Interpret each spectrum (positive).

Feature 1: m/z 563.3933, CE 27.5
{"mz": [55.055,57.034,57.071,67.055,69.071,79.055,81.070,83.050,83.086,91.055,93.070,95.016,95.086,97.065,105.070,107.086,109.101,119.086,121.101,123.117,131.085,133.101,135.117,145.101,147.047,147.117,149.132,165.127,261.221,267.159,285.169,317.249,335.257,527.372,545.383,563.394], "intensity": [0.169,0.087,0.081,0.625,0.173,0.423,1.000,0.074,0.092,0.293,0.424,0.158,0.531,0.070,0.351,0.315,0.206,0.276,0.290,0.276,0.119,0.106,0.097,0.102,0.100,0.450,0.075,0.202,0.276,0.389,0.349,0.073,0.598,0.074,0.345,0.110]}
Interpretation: The ion is C33H55O7+.
Peak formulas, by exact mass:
  55.055 C4H7+
  57.034 C3H5O+
  57.071 C4H9+
  67.055 C5H7+
  69.071 C5H9+
  79.055 C6H7+
  81.070 C6H9+
  83.050 C5H7O+
  83.086 C6H11+
  91.055 C7H7+
  93.070 C7H9+
  95.086 C7H11+
  97.065 C6H9O+
  105.070 C8H9+
  107.086 C8H11+
  109.101 C8H13+
  119.086 C9H11+
  121.101 C9H13+
  123.117 C9H15+
  131.085 C10H11+
  133.101 C10H13+
  135.117 C10H15+
  145.101 C11H13+
  147.117 C11H15+
  149.132 C11H17+
  165.127 C11H17O+
  261.221 C18H29O+
  267.159 C15H23O4+
  335.257 C21H35O3+
  527.372 C33H51O5+ loss of 2 H2O
  545.383 C33H53O6+ loss of H2O
  563.394 precursor

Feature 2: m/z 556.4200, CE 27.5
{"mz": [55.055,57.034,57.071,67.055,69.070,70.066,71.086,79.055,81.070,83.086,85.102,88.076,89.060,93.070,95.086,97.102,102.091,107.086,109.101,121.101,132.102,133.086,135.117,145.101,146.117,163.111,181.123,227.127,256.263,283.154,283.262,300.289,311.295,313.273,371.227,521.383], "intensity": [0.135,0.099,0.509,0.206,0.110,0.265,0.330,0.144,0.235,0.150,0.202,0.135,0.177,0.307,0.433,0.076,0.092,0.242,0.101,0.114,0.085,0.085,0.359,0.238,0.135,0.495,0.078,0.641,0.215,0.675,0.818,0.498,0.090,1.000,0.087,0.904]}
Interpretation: The ion is C31H58NO7+. Likely class: Glycerolipids.
Peak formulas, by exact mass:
  55.055 C4H7+
  57.034 C3H5O+
  57.071 C4H9+
  67.055 C5H7+
  69.070 C5H9+
  71.086 C5H11+
  79.055 C6H7+
  81.070 C6H9+
  83.086 C6H11+
  85.102 C6H13+
  93.070 C7H9+
  95.086 C7H11+
  97.102 C7H13+
  107.086 C8H11+
  109.101 C8H13+
  121.101 C9H13+
  135.117 C10H15+
  145.101 C11H13+
  163.111 C11H15O+
  181.123 C11H17O2+
  227.127 C12H19O4+
  283.154 C15H23O5+
  283.262 C18H35O2+
  300.289 C18H38NO2+
  311.295 C20H39O2+
  313.273 C19H37O3+
  521.383 C31H53O6+ loss of H2O + NH3

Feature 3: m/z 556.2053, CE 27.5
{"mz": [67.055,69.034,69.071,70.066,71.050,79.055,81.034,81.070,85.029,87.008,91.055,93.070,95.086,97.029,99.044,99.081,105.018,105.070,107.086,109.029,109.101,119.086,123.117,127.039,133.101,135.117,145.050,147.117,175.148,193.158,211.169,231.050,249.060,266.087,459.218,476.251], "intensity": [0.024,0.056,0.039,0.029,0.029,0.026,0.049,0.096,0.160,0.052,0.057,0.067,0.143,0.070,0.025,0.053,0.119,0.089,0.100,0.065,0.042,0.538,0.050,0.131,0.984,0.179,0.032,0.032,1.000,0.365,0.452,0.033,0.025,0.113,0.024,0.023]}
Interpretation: Likely formula C22H34O13S ([M+NH4]+, ion C22H38NO13S+). Likely class: Fatty Acyls.
Peak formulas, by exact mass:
  69.034 C4H5O+
  81.034 C5H5O+
  81.070 C6H9+
  85.029 C4H5O2+
  87.008 C3H3O3+
  91.055 C7H7+
  93.070 C7H9+
  95.086 C7H11+
  97.029 C5H5O2+
  99.081 C6H11O+
  105.018 C3H5O4+
  105.070 C8H9+
  107.086 C8H11+
  109.029 C6H5O2+
  109.101 C8H13+
  119.086 C9H11+
  123.117 C9H15+
  127.039 C6H7O3+
  133.101 C10H13+
  135.117 C10H15+
  175.148 C13H19+
  193.158 C13H21O+
  211.169 C13H23O2+
  266.087 C9H16NO8+

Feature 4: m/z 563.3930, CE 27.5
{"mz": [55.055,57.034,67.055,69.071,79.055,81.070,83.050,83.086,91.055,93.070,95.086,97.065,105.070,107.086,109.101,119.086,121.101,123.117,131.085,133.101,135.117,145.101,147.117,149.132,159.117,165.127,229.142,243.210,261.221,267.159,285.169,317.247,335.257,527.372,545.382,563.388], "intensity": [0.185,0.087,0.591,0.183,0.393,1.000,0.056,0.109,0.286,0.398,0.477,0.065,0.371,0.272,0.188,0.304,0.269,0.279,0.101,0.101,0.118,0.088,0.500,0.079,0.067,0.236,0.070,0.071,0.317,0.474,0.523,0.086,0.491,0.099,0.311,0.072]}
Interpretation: The ion is C33H55O7+.
Peak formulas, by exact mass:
  55.055 C4H7+
  57.034 C3H5O+
  67.055 C5H7+
  69.071 C5H9+
  79.055 C6H7+
  81.070 C6H9+
  83.050 C5H7O+
  83.086 C6H11+
  91.055 C7H7+
  93.070 C7H9+
  95.086 C7H11+
  97.065 C6H9O+
  105.070 C8H9+
  107.086 C8H11+
  109.101 C8H13+
  119.086 C9H11+
  121.101 C9H13+
  123.117 C9H15+
  131.085 C10H11+
  133.101 C10H13+
  135.117 C10H15+
  145.101 C11H13+
  147.117 C11H15+
  149.132 C11H17+
  159.117 C12H15+
  165.127 C11H17O+
  243.210 C18H27+
  261.221 C18H29O+
  267.159 C15H23O4+
  285.169 C15H25O5+
  317.247 C21H33O2+
  335.257 C21H35O3+
  527.372 C33H51O5+ loss of 2 H2O
  545.382 C33H53O6+ loss of H2O

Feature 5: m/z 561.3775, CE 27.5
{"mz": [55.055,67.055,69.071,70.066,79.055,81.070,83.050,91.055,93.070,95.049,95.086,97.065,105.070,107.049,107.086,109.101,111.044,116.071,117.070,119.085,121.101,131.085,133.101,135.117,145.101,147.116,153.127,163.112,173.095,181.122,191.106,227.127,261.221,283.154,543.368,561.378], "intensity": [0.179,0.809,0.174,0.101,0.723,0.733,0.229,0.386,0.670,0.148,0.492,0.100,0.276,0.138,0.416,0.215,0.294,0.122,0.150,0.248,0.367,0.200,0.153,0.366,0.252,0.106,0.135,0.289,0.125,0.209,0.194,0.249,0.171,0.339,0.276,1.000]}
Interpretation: Ion C33H53O7+; neutral C33H52O7, RDBE 8; structure open.
Peak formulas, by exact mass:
  55.055 C4H7+
  67.055 C5H7+
  69.071 C5H9+
  79.055 C6H7+
  81.070 C6H9+
  83.050 C5H7O+
  91.055 C7H7+
  93.070 C7H9+
  95.049 C6H7O+
  95.086 C7H11+
  97.065 C6H9O+
  105.070 C8H9+
  107.049 C7H7O+
  107.086 C8H11+
  109.101 C8H13+
  111.044 C6H7O2+
  117.070 C9H9+
  119.085 C9H11+
  121.101 C9H13+
  131.085 C10H11+
  133.101 C10H13+
  135.117 C10H15+
  145.101 C11H13+
  147.116 C11H15+
  153.127 C10H17O+
  163.112 C11H15O+
  181.122 C11H17O2+
  191.106 C12H15O2+
  227.127 C12H19O4+
  261.221 C18H29O+
  283.154 C15H23O5+
  543.368 C33H51O6+ loss of H2O
  561.378 precursor

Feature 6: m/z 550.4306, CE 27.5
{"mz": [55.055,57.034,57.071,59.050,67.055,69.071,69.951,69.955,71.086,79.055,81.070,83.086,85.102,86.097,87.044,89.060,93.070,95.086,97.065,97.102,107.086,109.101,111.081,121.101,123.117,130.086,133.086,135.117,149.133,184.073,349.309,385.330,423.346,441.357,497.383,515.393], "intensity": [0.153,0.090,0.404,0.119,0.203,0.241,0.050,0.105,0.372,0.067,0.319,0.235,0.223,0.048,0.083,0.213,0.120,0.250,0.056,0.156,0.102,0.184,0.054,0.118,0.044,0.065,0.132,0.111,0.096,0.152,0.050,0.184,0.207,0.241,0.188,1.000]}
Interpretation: Likely formula C29H56O8 ([M+NH4]+, ion C29H60NO8+). Likely class: Glycerolipids.
Peak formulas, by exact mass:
  55.055 C4H7+
  57.034 C3H5O+
  57.071 C4H9+
  59.050 C3H7O+
  67.055 C5H7+
  69.071 C5H9+
  71.086 C5H11+
  79.055 C6H7+
  81.070 C6H9+
  83.086 C6H11+
  85.102 C6H13+
  87.044 C4H7O2+
  93.070 C7H9+
  95.086 C7H11+
  97.065 C6H9O+
  97.102 C7H13+
  107.086 C8H11+
  109.101 C8H13+
  111.081 C7H11O+
  121.101 C9H13+
  123.117 C9H15+
  135.117 C10H15+
  149.133 C11H17+
  184.073 C9H12O4+•
  385.330 C23H45O4+
  423.346 C26H47O4+
  441.357 C26H49O5+
  497.383 C29H53O6+ loss of 2 H2O + NH3
  515.393 C29H55O7+ loss of H2O + NH3

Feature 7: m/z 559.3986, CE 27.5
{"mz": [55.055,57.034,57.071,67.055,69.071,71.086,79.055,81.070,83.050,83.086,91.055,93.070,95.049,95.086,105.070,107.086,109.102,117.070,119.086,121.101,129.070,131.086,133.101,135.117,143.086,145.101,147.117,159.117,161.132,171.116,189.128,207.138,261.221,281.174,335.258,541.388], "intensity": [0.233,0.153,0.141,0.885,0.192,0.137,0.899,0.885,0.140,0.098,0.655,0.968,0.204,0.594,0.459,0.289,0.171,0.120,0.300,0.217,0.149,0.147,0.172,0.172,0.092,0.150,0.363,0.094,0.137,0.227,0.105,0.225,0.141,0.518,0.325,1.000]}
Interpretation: Ion formula probably C34H55O6+.
Peak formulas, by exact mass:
  55.055 C4H7+
  57.034 C3H5O+
  57.071 C4H9+
  67.055 C5H7+
  69.071 C5H9+
  71.086 C5H11+
  79.055 C6H7+
  81.070 C6H9+
  83.050 C5H7O+
  83.086 C6H11+
  91.055 C7H7+
  93.070 C7H9+
  95.049 C6H7O+
  95.086 C7H11+
  105.070 C8H9+
  107.086 C8H11+
  109.102 C8H13+
  117.070 C9H9+
  119.086 C9H11+
  121.101 C9H13+
  129.070 C10H9+
  131.086 C10H11+
  133.101 C10H13+
  135.117 C10H15+
  143.086 C11H11+
  145.101 C11H13+
  147.117 C11H15+
  159.117 C12H15+
  161.132 C12H17+
  171.116 C13H15+
  189.128 C13H17O+
  207.138 C13H19O2+
  261.221 C18H29O+
  281.174 C16H25O4+
  335.258 C21H35O3+
  541.388 C34H53O5+ loss of H2O

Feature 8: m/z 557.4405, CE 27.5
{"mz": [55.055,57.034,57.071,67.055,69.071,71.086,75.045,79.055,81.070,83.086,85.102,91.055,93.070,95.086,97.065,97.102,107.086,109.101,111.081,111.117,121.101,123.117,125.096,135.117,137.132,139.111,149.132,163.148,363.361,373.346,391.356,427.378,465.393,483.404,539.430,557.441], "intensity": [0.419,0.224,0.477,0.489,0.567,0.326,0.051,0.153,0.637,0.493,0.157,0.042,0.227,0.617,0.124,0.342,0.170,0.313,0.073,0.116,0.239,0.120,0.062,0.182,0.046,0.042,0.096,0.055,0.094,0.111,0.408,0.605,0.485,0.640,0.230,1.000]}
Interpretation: Ion formula probably C32H61O7+.
Peak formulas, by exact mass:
  55.055 C4H7+
  57.034 C3H5O+
  57.071 C4H9+
  67.055 C5H7+
  69.071 C5H9+
  71.086 C5H11+
  75.045 C3H7O2+
  79.055 C6H7+
  81.070 C6H9+
  83.086 C6H11+
  85.102 C6H13+
  91.055 C7H7+
  93.070 C7H9+
  95.086 C7H11+
  97.065 C6H9O+
  97.102 C7H13+
  107.086 C8H11+
  109.101 C8H13+
  111.081 C7H11O+
  111.117 C8H15+
  121.101 C9H13+
  123.117 C9H15+
  125.096 C8H13O+
  135.117 C10H15+
  137.132 C10H17+
  139.111 C9H15O+
  149.132 C11H17+
  163.148 C12H19+
  363.361 C25H47O+
  391.356 C26H47O2+
  427.378 C26H51O4+
  465.393 C29H53O4+ loss of C3H8O3
  483.404 C29H55O5+ loss of C3H6O2
  539.430 C32H59O6+ loss of H2O
  557.441 precursor

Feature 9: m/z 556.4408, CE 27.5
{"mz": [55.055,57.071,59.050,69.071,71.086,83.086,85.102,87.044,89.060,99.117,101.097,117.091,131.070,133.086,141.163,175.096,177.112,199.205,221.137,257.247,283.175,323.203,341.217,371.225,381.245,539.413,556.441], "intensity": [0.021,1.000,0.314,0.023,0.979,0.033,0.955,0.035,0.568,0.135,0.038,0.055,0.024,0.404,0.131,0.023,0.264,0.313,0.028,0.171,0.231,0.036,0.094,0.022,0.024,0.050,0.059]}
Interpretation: Likely formula C28H58O9 ([M+NH4]+, ion C28H62NO9+). Likely class: Organooxygen compounds.
Chance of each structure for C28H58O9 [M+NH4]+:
  0.43 CCCCCCCCCCOCC(C)OCC(C)OCCOCCOCCOCCOCCOCCO
  0.05 Octaethylene glycol monododecyl ether, CCCCCCCCCCCCOCCOCCOCCOCCOCCOCCOCCOCCO
  0.52 other
Peak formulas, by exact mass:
  57.071 C4H9+
  59.050 C3H7O+
  71.086 C5H11+
  85.102 C6H13+
  89.060 C4H9O2+
  99.117 C7H15+
  117.091 C6H13O2+
  133.086 C6H13O3+
  141.163 C10H21+
  177.112 C8H17O4+
  199.205 C13H27O+
  257.247 C16H33O2+
  283.175 C12H27O7+
  341.217 C15H33O8+
  556.441 precursor

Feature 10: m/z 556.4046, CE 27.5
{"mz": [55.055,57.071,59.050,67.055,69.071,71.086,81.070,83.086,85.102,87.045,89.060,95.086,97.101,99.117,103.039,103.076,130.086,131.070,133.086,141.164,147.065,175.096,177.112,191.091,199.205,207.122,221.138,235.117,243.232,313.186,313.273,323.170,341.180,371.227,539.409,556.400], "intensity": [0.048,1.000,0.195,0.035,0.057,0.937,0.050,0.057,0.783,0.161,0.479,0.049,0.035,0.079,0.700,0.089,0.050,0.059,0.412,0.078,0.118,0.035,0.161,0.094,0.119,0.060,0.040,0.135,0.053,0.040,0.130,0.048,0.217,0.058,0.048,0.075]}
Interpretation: Likely formula C27H54O10 ([M+NH4]+, ion C27H58NO10+).
Peak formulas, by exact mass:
  55.055 C4H7+
  57.071 C4H9+
  59.050 C3H7O+
  69.071 C5H9+
  71.086 C5H11+
  81.070 C6H9+
  83.086 C6H11+
  85.102 C6H13+
  87.045 C4H7O2+
  89.060 C4H9O2+
  95.086 C7H11+
  99.117 C7H15+
  103.039 C4H7O3+
  103.076 C5H11O2+
  131.070 C6H11O3+
  133.086 C6H13O3+
  141.164 C10H21+
  147.065 C6H11O4+
  177.112 C8H17O4+
  191.091 C8H15O5+
  199.205 C13H27O+
  207.122 C9H19O5+
  221.138 C10H21O5+
  243.232 C15H31O2+
  313.186 C13H29O8+
  341.180 C14H29O9+
  371.227 C16H35O9+
  556.400 precursor

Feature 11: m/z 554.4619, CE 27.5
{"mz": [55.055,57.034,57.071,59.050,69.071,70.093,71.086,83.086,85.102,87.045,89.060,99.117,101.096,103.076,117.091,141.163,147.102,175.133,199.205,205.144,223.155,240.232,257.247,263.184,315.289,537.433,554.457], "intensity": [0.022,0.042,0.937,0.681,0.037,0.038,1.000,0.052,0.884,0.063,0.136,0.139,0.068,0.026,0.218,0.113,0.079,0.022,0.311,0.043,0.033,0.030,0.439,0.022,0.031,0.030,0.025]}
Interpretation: Likely formula C29H60O8 ([M+NH4]+, ion C29H64NO8+). Likely class: Organooxygen compounds.
Chance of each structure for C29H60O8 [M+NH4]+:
  0.22 CCCCCCCCCCOCC(C)OCC(C)OCC(C)OCC(C)OCC(C)OCCOCCO (in silico)
  0.78 other
Peak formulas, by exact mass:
  57.034 C3H5O+
  57.071 C4H9+
  59.050 C3H7O+
  71.086 C5H11+
  83.086 C6H11+
  85.102 C6H13+
  87.045 C4H7O2+
  99.117 C7H15+
  101.096 C6H13O+
  117.091 C6H13O2+
  141.163 C10H21+
  147.102 C7H15O3+
  199.205 C13H27O+
  205.144 C10H21O4+
  257.247 C16H33O2+
  554.457 precursor

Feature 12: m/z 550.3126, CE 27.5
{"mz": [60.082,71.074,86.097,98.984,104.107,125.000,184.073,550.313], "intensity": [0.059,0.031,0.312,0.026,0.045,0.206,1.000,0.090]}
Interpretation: The ion is C26H49NO9P+.
Peak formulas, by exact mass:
  60.082 C3H10N+
  86.097 C5H12N+
  104.107 C5H14NO+
  125.000 C2H6O4P+
  184.073 C5H15NO4P+
  550.313 precursor

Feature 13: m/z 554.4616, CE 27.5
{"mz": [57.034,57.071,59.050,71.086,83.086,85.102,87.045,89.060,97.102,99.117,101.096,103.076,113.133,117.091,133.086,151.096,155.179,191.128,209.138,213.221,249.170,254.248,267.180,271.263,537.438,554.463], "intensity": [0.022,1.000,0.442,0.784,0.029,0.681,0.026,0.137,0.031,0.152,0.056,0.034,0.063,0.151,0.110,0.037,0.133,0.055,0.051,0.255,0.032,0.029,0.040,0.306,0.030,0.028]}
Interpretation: Likely formula C29H60O8 ([M+NH4]+, ion C29H64NO8+). Likely class: Organooxygen compounds.
Chance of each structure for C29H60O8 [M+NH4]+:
  0.24 CCCCCCCCCCCCOCC(C)OCC(C)OCC(C)OCCOCCOCCOCCO
  0.08 CCCCCCCCCCCCCOCC(C)OCC(C)OCCOCCOCCOCCOCCO
  0.06 CCCCCCCCCCCCCCOCC(C)OCCOCCOCCOCCOCCOCCO
  0.06 CCCCCCCCCCCCCCCOCCOCCOCCOCCOCCOCCOCCO
  0.04 CCCCCCCCCCCOCC(C)OCC(C)OCC(C)OCC(C)OCCOCCOCCO (in silico)
  0.52 other
Peak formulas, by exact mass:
  57.071 C4H9+
  59.050 C3H7O+
  71.086 C5H11+
  85.102 C6H13+
  99.117 C7H15+
  101.096 C6H13O+
  113.133 C8H17+
  117.091 C6H13O2+
  155.179 C11H23+
  191.128 C9H19O4+
  209.138 C9H21O5+
  213.221 C14H29O+
  267.180 C12H27O6+
  271.263 C17H35O2+
  554.463 precursor

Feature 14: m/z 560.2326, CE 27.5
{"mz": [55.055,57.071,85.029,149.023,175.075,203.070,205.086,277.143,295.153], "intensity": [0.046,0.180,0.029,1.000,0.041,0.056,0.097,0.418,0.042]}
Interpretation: Likely formula C25H34O13 ([M+NH4]+, ion C25H38NO13+).
Peak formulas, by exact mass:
  55.055 C4H7+
  57.071 C4H9+
  149.023 C8H5O3+
  175.075 C11H11O2+
  203.070 C12H11O3+
  205.086 C12H13O3+
  277.143 C16H21O4+
  295.153 C16H23O5+

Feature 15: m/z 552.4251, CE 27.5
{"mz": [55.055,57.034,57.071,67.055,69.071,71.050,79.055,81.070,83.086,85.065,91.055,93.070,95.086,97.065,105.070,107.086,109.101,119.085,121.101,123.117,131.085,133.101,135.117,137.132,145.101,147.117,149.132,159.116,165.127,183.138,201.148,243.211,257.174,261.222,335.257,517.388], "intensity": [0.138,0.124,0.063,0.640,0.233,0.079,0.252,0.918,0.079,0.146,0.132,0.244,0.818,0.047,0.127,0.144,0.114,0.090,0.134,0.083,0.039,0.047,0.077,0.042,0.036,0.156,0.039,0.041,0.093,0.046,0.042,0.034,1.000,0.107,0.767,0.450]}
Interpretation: Likely formula C32H54O6 ([M+NH4]+, ion C32H58NO6+). Likely class: Glycerolipids.
Peak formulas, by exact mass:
  55.055 C4H7+
  57.034 C3H5O+
  57.071 C4H9+
  67.055 C5H7+
  69.071 C5H9+
  71.050 C4H7O+
  79.055 C6H7+
  81.070 C6H9+
  83.086 C6H11+
  85.065 C5H9O+
  91.055 C7H7+
  93.070 C7H9+
  95.086 C7H11+
  97.065 C6H9O+
  105.070 C8H9+
  107.086 C8H11+
  109.101 C8H13+
  119.085 C9H11+
  121.101 C9H13+
  123.117 C9H15+
  133.101 C10H13+
  135.117 C10H15+
  137.132 C10H17+
  147.117 C11H15+
  159.116 C12H15+
  165.127 C11H17O+
  183.138 C11H19O2+
  201.148 C11H21O3+
  257.174 C14H25O4+
  261.222 C18H29O+
  335.257 C21H35O3+
  517.388 C32H53O5+ loss of H2O + NH3

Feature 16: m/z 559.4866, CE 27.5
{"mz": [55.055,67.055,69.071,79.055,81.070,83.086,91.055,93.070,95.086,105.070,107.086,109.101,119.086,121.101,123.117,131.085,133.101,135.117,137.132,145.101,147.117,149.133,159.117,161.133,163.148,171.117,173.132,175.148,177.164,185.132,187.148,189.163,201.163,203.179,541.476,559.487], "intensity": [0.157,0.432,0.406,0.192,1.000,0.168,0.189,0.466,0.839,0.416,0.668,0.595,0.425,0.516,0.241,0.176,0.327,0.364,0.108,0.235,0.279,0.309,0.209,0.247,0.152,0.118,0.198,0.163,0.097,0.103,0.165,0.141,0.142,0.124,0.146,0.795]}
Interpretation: Level 4: C40H62O | [M+H]+.
Peak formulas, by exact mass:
  55.055 C4H7+
  67.055 C5H7+
  69.071 C5H9+
  79.055 C6H7+
  81.070 C6H9+
  83.086 C6H11+
  91.055 C7H7+
  93.070 C7H9+
  95.086 C7H11+
  105.070 C8H9+
  107.086 C8H11+
  109.101 C8H13+
  119.086 C9H11+
  121.101 C9H13+
  123.117 C9H15+
  131.085 C10H11+
  133.101 C10H13+
  135.117 C10H15+
  137.132 C10H17+
  145.101 C11H13+
  147.117 C11H15+
  149.133 C11H17+
  159.117 C12H15+
  161.133 C12H17+
  163.148 C12H19+
  171.117 C13H15+
  173.132 C13H17+
  175.148 C13H19+
  177.164 C13H21+
  185.132 C14H17+
  187.148 C14H19+
  189.163 C14H21+
  201.163 C15H21+
  203.179 C15H23+
  541.476 C40H61+ loss of H2O
  559.487 precursor

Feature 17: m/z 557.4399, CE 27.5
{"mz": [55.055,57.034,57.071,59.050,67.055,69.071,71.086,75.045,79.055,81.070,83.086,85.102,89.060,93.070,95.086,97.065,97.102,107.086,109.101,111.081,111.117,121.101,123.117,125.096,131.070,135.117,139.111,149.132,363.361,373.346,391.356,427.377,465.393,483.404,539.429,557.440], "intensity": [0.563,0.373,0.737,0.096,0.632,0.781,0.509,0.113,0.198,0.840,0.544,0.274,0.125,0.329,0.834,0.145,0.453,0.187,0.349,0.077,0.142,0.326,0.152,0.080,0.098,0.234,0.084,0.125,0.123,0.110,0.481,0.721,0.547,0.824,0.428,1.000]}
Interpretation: Ion formula probably C32H61O7+.
Chance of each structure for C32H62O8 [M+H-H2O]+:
  0.16 bis[(2S)-2,3-dihydroxypropyl] hexacosanedioate, O=C(CCCCCCCCCCCCCCCCCCCCCCCCC(=O)OCC(O)CO)OCC(O)CO
  0.84 other
Peak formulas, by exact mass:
  55.055 C4H7+
  57.034 C3H5O+
  57.071 C4H9+
  59.050 C3H7O+
  67.055 C5H7+
  69.071 C5H9+
  71.086 C5H11+
  75.045 C3H7O2+
  79.055 C6H7+
  81.070 C6H9+
  83.086 C6H11+
  85.102 C6H13+
  93.070 C7H9+
  95.086 C7H11+
  97.065 C6H9O+
  97.102 C7H13+
  107.086 C8H11+
  109.101 C8H13+
  111.081 C7H11O+
  111.117 C8H15+
  121.101 C9H13+
  123.117 C9H15+
  125.096 C8H13O+
  131.070 C6H11O3+
  135.117 C10H15+
  139.111 C9H15O+
  149.132 C11H17+
  363.361 C25H47O+
  391.356 C26H47O2+
  427.377 C26H51O4+
  465.393 C29H53O4+ loss of C3H8O3
  483.404 C29H55O5+ loss of C3H6O2
  539.429 C32H59O6+ loss of H2O
  557.440 precursor

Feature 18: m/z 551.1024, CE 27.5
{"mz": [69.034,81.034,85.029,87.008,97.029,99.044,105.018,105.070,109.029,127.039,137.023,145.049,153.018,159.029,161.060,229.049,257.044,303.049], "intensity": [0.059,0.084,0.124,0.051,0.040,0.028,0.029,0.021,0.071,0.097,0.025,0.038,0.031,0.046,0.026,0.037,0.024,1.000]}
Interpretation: Level 2: Quercetin 3-O-malonylglucoside | C24H22O15 | [M+H]+ | O=C(O)CC(=O)OCC1OC(Oc2c(-c3ccc(O)c(O)c3)oc3cc(O)cc(O)c3c2=O)C(O)C(O)C1O Stereochemistry is not determined.
Peak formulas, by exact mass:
  69.034 C4H5O+
  81.034 C5H5O+
  85.029 C4H5O2+
  87.008 C3H3O3+
  97.029 C5H5O2+
  99.044 C5H7O2+
  105.018 C3H5O4+
  109.029 C6H5O2+
  127.039 C6H7O3+
  137.023 C7H5O3+
  145.049 C6H9O4+
  153.018 C7H5O4+
  159.029 C6H7O5+
  229.049 C13H9O4+
  257.044 C14H9O5+
  303.049 C15H11O7+

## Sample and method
Species named by the depositors: Pithecellobium dulce
MS platform: Q Exactive
Title: Reference metabolome of Pithecellobium dulce, several tissues, redundant spectra removed
